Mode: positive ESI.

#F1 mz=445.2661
{"peak_list": [[171.1485, 100, "C9H19N2O+"], [247.1287, 41, "C10H19N2O5+"], [72.0812, 32, "C4H10N+"], [215.1384, 30, "C10H19N2O3+"], [201.1226, 29, "C9H17N2O3+"], [136.0753, 27, "C8H10NO+"], [199.1444, 27, "C10H19N2O2+"], [132.1012, 26, "C6H14NO2+"], [86.0966, 24, "C5H12N+"], [187.1075, 20, "C8H15N2O3+"], [243.1326, 16, "C11H19N2O4+"], [215.1009, 16, "C9H15N2O4+"], [213.0866, 16, "C9H13N2O4+"], [212.0912, 13, "C10H14NO4+"], [157.0594, 13, "C6H9N2O3+"], [183.1478, 12, "C10H19N2O+"], [129.1015, 12], [357.2504, 11, "C17H33N4O4+ (loss of C3H4O3)"]]}
Annotation: C20H37N4O7+; most likely C20H36N4O7 as [M+H]+. No structure assigned. Confidence 0.94. RT = 207 s.
Possible structures for C20H36N4O7 [M+H]+ (probability): CC(C)CC(NC(=O)C(CC(=O)O)NC(=O)C(NC(=O)C(N)C(C)C)C(C)C)C(=O)O (in silico) 16% | CCC(C)C(NC(=O)C(CC(=O)O)NC(=O)C(NC(=O)C(N)C(C)C)C(C)C)C(=O)O (in silico) 5% | none of these 79%

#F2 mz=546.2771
{"peak_list": [[344.1458, 100, "C14H22N3O7+"], [201.1229, 74, "C9H17N2O3+"], [86.0964, 67, "C5H12N+"], [229.1178, 49, "C10H17N2O4+"], [284.1603, 29, "C13H22N3O4+"], [345.1488, 21], [302.1703, 16, "C13H24N3O5+"], [189.0866, 14, "C7H13N2O4+"], [231.0600, 14, "C8H11N2O6+"], [203.1381, 11, "C9H19N2O3+"], [429.2336, 9, "C19H33N4O7+"], [246.1443, 9, "C10H20N3O4+"], [183.1119, 7, "C9H15N2O2+"], [171.0764, 7, "C7H11N2O3+"], [199.1804, 7, "C11H23N2O+"], [203.0657, 7, "C7H11N2O5+"], [202.1255, 6], [230.1213, 6]]}
Annotation: C23H40N5O10+; most likely C23H39N5O10 as [M+H]+. No structure assigned. Confidence 0.98. RT = 187 s

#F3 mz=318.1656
{"peak_list": [[102.0548, 100, "C4H8NO2+"], [141.0653, 86, "C6H9N2O2+"], [159.0757, 76, "C6H11N2O3+"], [86.0962, 37, "C5H12N+"], [110.0701, 36, "C5H8N3+"], [129.1007, 33], [84.0446, 29, "C4H6NO+"], [132.1017, 28, "C6H14NO2+"], [124.0386, 22, "C6H6NO2+"], [197.1266, 19, "C10H17N2O2+"], [112.9909, 15], [156.0742, 14], [243.1359, 14], [206.9989, 13], [131.0013, 13], [186.1254, 12], [120.0793, 11, "C8H10N+"], [142.0655, 9, "C10H8N+"]]}
Annotation: C13H24N3O6+; most likely C13H23N3O6 as [M+H]+. No structure assigned. Confidence 0.96. RT = 48 s.
Possible structures for C13H23N3O6 [M+H]+ (probability): Gly-Glu-Leu, CC(C)CC(NC(=O)C(CCC(=O)O)NC(=O)CN)C(=O)O 11% | Gly-Glu-Ile, CCC(C)C(NC(=O)C(CCC(=O)O)NC(=O)CN)C(=O)O 8% | none of these 81%

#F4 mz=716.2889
{"peak_list": [[244.0922, 100], [136.0753, 55, "C8H10NO+"], [216.0974, 52], [391.1608, 49], [448.1829, 38], [473.2043, 26], [120.0800, 24, "C8H10N+"], [269.1121, 21], [611.2469, 16, "C29H35N6O9+"], [368.1601, 16], [583.2498, 15], [716.2900, 14, "C32H42N7O12+ precursor"], [226.0813, 14], [362.1366, 13], [199.0707, 12], [245.0960, 12], [193.0972, 11, "C10H13N2O2+"], [392.1633, 10]]}
Annotation: C32H42N7O12+; most likely C32H41N7O12 as [M+H]+. No structure assigned. Confidence 0.92. RT = 197 s.
Possible structures for C32H41N7O12 [M+H]+ (probability): NC(=O)CC(N)C(=O)NC(CCC(=O)O)C(=O)NC(Cc1ccccc1)C(=O)NCC(=O)NC(Cc1ccc(O)cc1)C(=O)NC(CO)C(=O)O (in silico) 20% | none of these 80%

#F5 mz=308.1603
{"peak_list": [[120.0806, 100, "C8H10N+"], [166.0854, 41, "C9H12NO2+"], [114.0539, 34, "C5H8NO2+"], [143.0797, 15], [129.1040, 14], [121.0821, 11], [237.1216, 10, "C12H17N2O3+ (loss of C3H5NO)"], [86.0961, 10, "C5H12N+"], [161.0909, 10, "C6H13N2O3+"], [188.0714, 8, "C11H10NO2+"], [167.0878, 7], [110.0718, 7, "C5H8N3+"], [131.0439, 7, "C4H7N2O3+"], [146.0610, 6, "C9H8NO+"], [149.0547, 5, "C4H9N2O4+"], [127.0877, 5], [156.0747, 5], [152.0717, 5]]}
Annotation: C15H22N3O4+; most likely C15H21N3O4 as [M+H]+. No structure assigned. Confidence 0.97. RT = 98 s.
Possible structures for C15H21N3O4 [M+H]+ (probability): NCCC(=O)NCCC(=O)NC(Cc1ccccc1)C(=O)O (in silico) 18% | CC(NC(=O)CCN)C(=O)NC(Cc1ccccc1)C(=O)O (in silico) 3% | none of these 79%

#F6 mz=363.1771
{"peak_list": [[110.0711, 100, "C5H8N3+"], [221.1019, 31, "C10H13N4O2+"], [267.1091, 28, "C11H15N4O4+ (loss of C5H8N2)"], [249.0969, 21, "C11H13N4O3+"], [86.0968, 21, "C5H12N+"], [350.1467, 20], [171.1115, 19, "C8H15N2O2+"], [235.1180, 17, "C11H15N4O2+"], [84.0441, 15, "C4H6NO+"], [195.0533, 15], [156.0767, 14, "C6H10N3O2+"], [102.0541, 13, "C4H8NO2+"], [129.1004, 12], [352.1604, 11], [332.1334, 11, "C15H18N5O4+ (loss of CH5N)"], [233.1509, 10], [177.0396, 10, "C7H5N4O2+"], [111.0747, 10]]}
Annotation: Composition C16H23N6O4+; not identified further. Confidence 0.99. RT = 168 s.
Possible structures for C16H22N6O4 [M+H]+ (probability): Thyrotropin releasing hormone, NC(=O)C1CCCN1C(=O)C(Cc1cnc[nH]1)NC(=O)C1CCC(=O)N1 21% | none of these 79%

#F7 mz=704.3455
{"peak_list": [[243.1337, 100], [486.2176, 92], [244.0922, 80], [375.1874, 71], [215.1385, 63, "C10H19N2O3+"], [358.1614, 56], [599.3023, 55, "C26H43N6O10+"], [701.3544, 55], [704.3478, 46, "C29H50N7O13+ precursor"], [373.1329, 39], [357.1739, 38], [487.2206, 37], [571.3082, 34], [458.2246, 30], [227.0681, 26], [355.1244, 25], [86.0960, 25, "C5H12N+"], [312.1511, 23]]}
Annotation: C29H50N7O13+; most likely C29H49N7O13 as [M+H]+. No structure assigned. Class: Carboxylic acids and derivatives. Confidence 0.96. RT = 182 s

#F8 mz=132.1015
{"peak_list": [[86.0963, 100, "C5H12N+ (loss of CH2O2)"], [84.0802, 21, "C5H10N+ (loss of CH4O2)"], [87.1005, 12], [69.0714, 8], [85.0854, 5]]}
Annotation: C6H14NO2+; most likely C6H13NO2 as [M+H]+. No structure assigned. Class: Carboxylic acids and derivatives. Confidence 0.98. RT = 22 s.
Possible structures for C6H13NO2 [M+H]+ (probability): Leucine, CC(C)CC(N)C(=O)O 21% | Isoleucine, CCC(C)C(N)C(=O)O 7% | N-Methylvaline, CNC(C(=O)O)C(C)C 4% | none of these 68%

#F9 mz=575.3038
{"peak_list": [[217.0818, 100], [330.1664, 85, "C14H24N3O6+"], [246.1445, 50, "C10H20N3O4+"], [147.0759, 48, "C5H11N2O3+"], [130.0494, 25, "C5H8NO3+"], [429.2342, 24, "C19H33N4O7+"], [86.0965, 20, "C5H12N+"], [189.0867, 19], [573.3356, 16], [172.0706, 13, "C6H10N3O3+"], [302.1680, 11], [185.1641, 11, "C10H21N2O+"], [331.1621, 11, "C13H23N4O6+"], [229.1171, 10], [247.1477, 10], [201.1245, 8, "C9H17N2O3+"], [401.2416, 7], [325.1902, 7]]}
Annotation: C24H43N6O10+; most likely C24H42N6O10 as [M+H]+. No structure assigned. Class: Carboxylic acids and derivatives. Confidence 0.99. RT = 102 s

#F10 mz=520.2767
{"peak_list": [[203.1024, 100, "C8H15N2O4+"], [120.0802, 47, "C8H10N+"], [143.1177, 27, "C7H15N2O+"], [171.1123, 16, "C8H15N2O2+"], [350.1711, 14, "C17H24N3O5+"], [204.1056, 9], [217.1329, 7, "C13H17N2O+"], [70.0658, 6, "C4H8N+"], [245.1283, 5, "C14H17N2O2+"], [121.0838, 4]]}
Annotation: C25H38N5O7+; most likely C25H37N5O7 as [M+H]+. No structure assigned. Confidence 1.00. RT = 208 s

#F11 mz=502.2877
{"peak_list": [[147.0755, 100, "C5H11N2O3+"], [215.1387, 72, "C10H19N2O3+"], [243.1336, 66, "C11H19N2O4+"], [260.1599, 52, "C11H22N3O4+"], [86.0963, 42, "C5H12N+"], [130.0496, 40, "C5H8NO3+"], [129.1020, 19], [244.1340, 17], [200.1022, 12, "C8H14N3O3+"], [201.0870, 11, "C8H13N2O4+"], [171.1112, 10], [356.2192, 10, "C17H30N3O5+"], [148.0770, 9], [216.1392, 9], [197.1279, 9, "C10H17N2O2+"], [102.0537, 8, "C4H8NO2+"], [143.1165, 7], [261.1641, 6]]}
Annotation: Composition C22H40N5O8+; not identified further. Confidence 0.99. RT = 184 s

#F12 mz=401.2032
{"peak_list": [[288.1190, 100, "C11H18N3O6+"], [185.0918, 38, "C8H13N2O3+"], [213.0854, 36, "C9H13N2O4+"], [110.0700, 26, "C5H8N3+"], [70.0651, 18, "C4H8N+"], [86.0959, 17, "C5H12N+"], [129.1040, 15], [183.1496, 12, "C10H19N2O+"], [191.0661, 11, "C6H11N2O5+"], [169.1331, 10, "C9H17N2O+"], [196.0596, 9, "C9H10NO4+"], [223.1561, 9], [261.1439, 9, "C11H21N2O5+"], [143.0788, 8], [148.0605, 8, "C5H10NO4+"], [178.1327, 7, "C10H16N3+"], [141.1044, 6], [197.1275, 6, "C10H17N2O2+"]]}
Annotation: C17H29N4O7+; most likely C17H28N4O7 as [M+H]+. No structure assigned. Confidence 0.97. RT = 47 s

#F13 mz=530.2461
{"peak_list": [[288.1194, 100, "C11H18N3O6+"], [213.0850, 30], [215.1386, 24, "C10H19N2O3+"], [185.0929, 16, "C8H13N2O3+"], [289.1239, 14], [243.1312, 9, "C6H19N4O6+"], [86.0958, 7, "C5H12N+"], [197.1271, 7, "C10H17N2O2+"], [170.1164, 6, "C9H16NO2+"], [70.0664, 5], [191.0670, 5, "C6H11N2O5+"]]}
Annotation: C22H36N5O10+; most likely C22H35N5O10 as [M+H]+. No structure assigned. Confidence 1.00. RT = 81 s.
Possible structures for C22H35N5O10 [M+H]+ (probability): CCC(C)C(NC(=O)C(N)CCC(=O)O)C(=O)N1CCCC1C(=O)NC(CC(=O)O)C(=O)NCC(=O)O (in silico) 9% | CC(C)CC(NC(=O)C(N)CCC(=O)O)C(=O)N1CCCC1C(=O)NC(CC(=O)O)C(=O)NCC(=O)O (in silico) 6% | none of these 85%

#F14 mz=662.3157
{"peak_list": [[267.1096, 100], [662.3132, 67, "C30H44N7O10+ precursor"], [110.0713, 45, "C5H8N3+"], [239.1133, 44], [368.1570, 34], [306.1193, 22], [249.0970, 18], [268.1122, 16], [481.2408, 14], [194.0930, 10, "C9H12N3O2+"], [463.2302, 10], [453.2526, 8, "C18H37N4O9+"], [187.1435, 8, "C9H19N2O2+"], [350.1497, 8], [221.1030, 8], [332.1375, 7], [369.1565, 6], [644.3056, 6, "C30H42N7O9+ (loss of H2O)"]]}
Annotation: C30H44N7O10+; most likely C30H43N7O10 as [M+H]+. No structure assigned. Confidence 0.98. RT = 157 s.
Possible structures for C30H43N7O10 [M+H]+ (probability): CC(C)CC(NC(=O)C(NC(=O)C(CCC(=O)O)NC(=O)C(N)Cc1cnc[nH]1)C(C)O)C(=O)NC(Cc1ccc(O)cc1)C(=O)O (in silico) 15% | none of these 85%

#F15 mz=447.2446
{"peak_list": [[173.1285, 100, "C8H17N2O2+"], [201.1235, 38, "C9H17N2O3+"], [86.0971, 24, "C5H12N+"], [247.1293, 16, "C10H19N2O5+"], [120.0796, 9, "C8H10N+"], [187.0714, 8, "C7H11N2O4+"], [185.1635, 8, "C10H21N2O+"], [128.1067, 8, "C7H14NO+"], [219.1461, 7], [174.1340, 7], [102.0558, 7, "C4H8NO2+"], [129.1020, 7], [243.1351, 6, "C11H19N2O4+"], [202.1258, 6], [116.0698, 5, "C5H10NO2+"], [215.1402, 5, "C10H19N2O3+"], [175.1297, 5], [101.0697, 4, "C4H9N2O+"]]}
Annotation: C19H35N4O8+; most likely C19H34N4O8 as [M+H]+. No structure assigned. Confidence 0.96. RT = 77 s

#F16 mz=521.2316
{"peak_list": [[231.0962, 100], [213.1228, 75, "C10H17N2O3+"], [310.1748, 64, "C15H24N3O4+"], [259.0919, 57, "C10H15N2O6+"], [86.0965, 54, "C5H12N+"], [407.2291, 49], [150.0578, 37, "C5H12NO2S+"], [213.0863, 33, "C9H13N2O4+"], [211.1442, 29, "C11H19N2O2+"], [263.1418, 25], [183.1497, 25, "C10H19N2O+"], [136.0735, 23], [195.1119, 21, "C10H15N2O2+"], [102.0546, 21, "C4H8NO2+"], [195.0766, 21, "C9H11N2O3+"], [241.0827, 20], [159.0764, 19, "C6H11N2O3+"], [167.0809, 19, "C8H11N2O2+"]]}
Annotation: C21H37N4O9S+; most likely C21H36N4O9S as [M+H]+. No structure assigned. Confidence 0.95. RT = 192 s.
Possible structures for C21H36N4O9S [M+H]+ (probability): CSCCC(NC(=O)C(CC(C)C)NC(=O)C(CCC(=O)O)NC(=O)C(N)CCC(=O)O)C(=O)O (in silico) 10% | CCC(C)C(NC(=O)C(CCC(=O)O)NC(=O)C(N)CCC(=O)O)C(=O)NC(CCSC)C(=O)O (in silico) 4% | none of these 86%

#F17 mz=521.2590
{"peak_list": [[183.1487, 100, "C10H19N2O+"], [136.0744, 71, "C8H10NO+"], [311.1226, 55, "C14H19N2O6+"], [211.1435, 43, "C11H19N2O2+"], [521.2634, 13, "C25H37N4O8+ precursor"], [184.1514, 12], [249.1596, 10, "C14H21N2O2+"], [70.0664, 10], [312.1294, 10], [374.2083, 8, "C20H28N3O4+"], [148.0593, 7, "C5H10NO4+"], [185.1647, 7, "C10H21N2O+"], [212.1468, 7], [86.0943, 7], [277.1569, 6, "C20H21O+"], [187.1447, 4, "C9H19N2O2+"]]}
Annotation: C25H37N4O8+; most likely C25H36N4O8 as [M+H]+. No structure assigned. Confidence 1.00. RT = 171 s.
Possible structures for C25H36N4O8 [M+H]+ (probability): CCC(C)C(NC(=O)C1CCCN1)C(=O)NC(Cc1ccc(O)cc1)C(=O)NC(CCC(=O)O)C(=O)O (in silico) 15% | CC(C)CC(NC(=O)C1CCCN1)C(=O)NC(Cc1ccc(O)cc1)C(=O)NC(CCC(=O)O)C(=O)O (in silico) 9% | none of these 76%

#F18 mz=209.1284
{"peak_list": [[149.1070, 100, "C9H13N2+ (loss of C2H4O2)"], [209.1280, 37, "C11H17N2O2+ precursor"], [121.0640, 28, "C8H9O+ (loss of C3H8N2O)"], [150.1122, 20], [191.1179, 14, "C11H15N2O+ (loss of H2O)"], [109.0755, 5, "C6H9N2+"], [103.0548, 4, "C8H7+"], [130.0868, 4, "C6H12NO2+ (loss of C5H5N)"], [137.0238, 4]]}
Annotation: Composition C11H17N2O2+; not identified further. Confidence 0.99. RT = 35 s

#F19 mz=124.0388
{"peak_list": [[124.0389, 100, "C6H6NO2+ precursor"], [80.0498, 43, "C5H6N+ (loss of CO2)"], [78.0339, 39, "C5H4N+ (loss of CH2O2)"], [96.0440, 34, "C5H6NO+ (loss of CO)"], [111.0322, 10], [81.0523, 4], [122.0264, 3], [96.0651, 2], [79.0426, 2], [106.0272, 2, "C6H4NO+ (loss of H2O)"]]}
Annotation: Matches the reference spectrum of nicotinic acid. Formula C6H5NO2, ion [M+H]+, structure O=C(O)c1cccnc1. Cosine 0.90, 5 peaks. RT = 19 s

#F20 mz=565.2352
{"peak_list": [[205.1178, 100, "C8H17N2O4+"], [100.0757, 57, "C5H10NO+"], [142.0855, 30, "C7H12NO2+"], [315.1189, 22, "C13H19N2O7+"], [163.1074, 21, "C6H15N2O3+"], [145.0962, 20, "C6H13N2O2+"], [255.0973, 19, "C11H15N2O5+"], [120.0806, 15], [156.0584, 14], [273.1077, 13, "C11H17N2O6+"], [159.1129, 13, "C7H15N2O2+"], [547.2239, 11, "C22H35N4O12+ (loss of H2O)"], [519.2311, 11, "C21H35N4O11+ (loss of CH2O2)"], [110.0706, 9], [505.2118, 9, "C20H33N4O11+ (loss of C2H4O2)"], [128.0691, 9], [565.2330, 8, "C22H37N4O13+ precursor"], [206.1201, 8]]}
Annotation: [M+H]+ of C22H36N4O13. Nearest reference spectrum Aerobactin, CC(=O)N(O)CCCCC(NC(=O)CC(O)(CC(=O)NC(CCCCN(O)C(C)=O)C(=O)O)C(=O)O)C(=O)O; the fit is partial, so an isomer is as likely. RT = 171 s

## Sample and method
Source given for the study: food metagenome
MS platform: maXis
Preparation in this study: Ethanol extraction (FoodOmics protocol); C18 reversed-phase UHPLC; Bruker maXis Impact qTOF, positive polarity, MS and MS/MS.
Method: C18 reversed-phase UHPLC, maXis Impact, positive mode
Material: turkey
Extract: ethanol
Title: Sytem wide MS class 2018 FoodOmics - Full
